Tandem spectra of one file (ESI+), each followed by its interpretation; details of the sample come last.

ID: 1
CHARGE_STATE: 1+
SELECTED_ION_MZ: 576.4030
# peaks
86.0966(17%) = C5H12N+
90.9767(9%)
104.1071(88%) = C5H14NO+
184.0734(100%) = C5H15NO4P+
576.3990(14%) = C30H59NO7P+ precursor
Call: LPC 22:2, C30H58NO7P, [M+H]+; lysophosphatidylcholine by its class-specific fragments. The chain is known only by its carbons and double bonds. Retention time: 7.2 min.

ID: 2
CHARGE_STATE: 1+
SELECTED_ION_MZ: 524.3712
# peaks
60.0812(5%) = C3H10N+
86.0965(18%) = C5H12N+
104.1070(85%) = C5H14NO+
125.0000(6%) = C2H6O4P+
184.0734(100%) = C5H15NO4P+
506.3609(5%) = C26H53NO6P+ (loss of H2O)
524.3714(11%) = C26H55NO7P+ precursor
Call: [M+H]+ of LPC 18:0, C26H54NO7P (rule-based lipid annotation). The spectrum gives chain length, not branching or attachment site. Retention time: 7.2 min.

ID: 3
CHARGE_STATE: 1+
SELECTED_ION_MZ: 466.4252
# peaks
57.0704(4%) = C4H9+
62.0605(18%) = C2H8NO+
64.9778(4%)
81.0703(3%) = C6H9+
84.0813(3%) = C5H10N+
85.0651(12%) = C5H9O+
102.0915(22%) = C5H12NO+
194.9353(5%)
262.9232(16%)
309.2783(54%) = C20H37O2+
310.2822(4%)
326.3058(13%) = C20H40NO2+
366.3374(82%) = C23H44NO2+
367.3373(4%) = C27H43+ (loss of C2H13NO3)
466.4260(100%) = C29H56NO3+ precursor
Call: Ion C29H56NO3+, likely [M+H]+ of C29H55NO3; structure open. Confidence 0.78. Retention time: 7.3 min.
Structure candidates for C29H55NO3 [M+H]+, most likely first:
CCCCCCCCC=CCCCCCCCC(=O)OCCN1C(C)(C)CC(O)CC1(C)C (in silico) (18%)
not listed (82%)

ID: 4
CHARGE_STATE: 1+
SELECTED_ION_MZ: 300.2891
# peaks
57.0704(8%) = C4H9+
62.0605(100%) = C2H8NO+
71.0859(7%) = C5H11+
95.0858(6%) = C7H11+
282.2783(4%) = C18H36NO+ (loss of H2O)
283.2625(13%) = C18H35O2+ (loss of NH3)
300.2896(13%) = C18H38NO2+ precursor
Call: C18H37NO2, seen as [M+H]+. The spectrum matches Palmitoylethanolamide, C(CCCCCCCCCCCC)CCC(=O)NCCO (MSI level 2). Branching and double-bond position are not determined by this spectrum. Compound class: Organic acids and derivatives / Carboximidic acids and derivatives. Retention time: 7.3 min.

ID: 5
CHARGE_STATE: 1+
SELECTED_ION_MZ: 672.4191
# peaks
86.0967(68%) = C5H12N+
86.1013(10%)
109.1010(9%) = C8H13+
146.9816(71%) = C2H5NaO4P+
184.0734(10%)
335.8285(7%)
489.3549(100%) = C28H50NaO5+
490.3607(11%)
577.3140(8%)
613.3475(31%) = C30H55NaO9P+ (loss of C3H9N)
672.4133(9%)
Call: [M+Na]+ of PC 25:1;O, C33H64NO9P. Confidence 0.95. Retention time: 7.3 min.
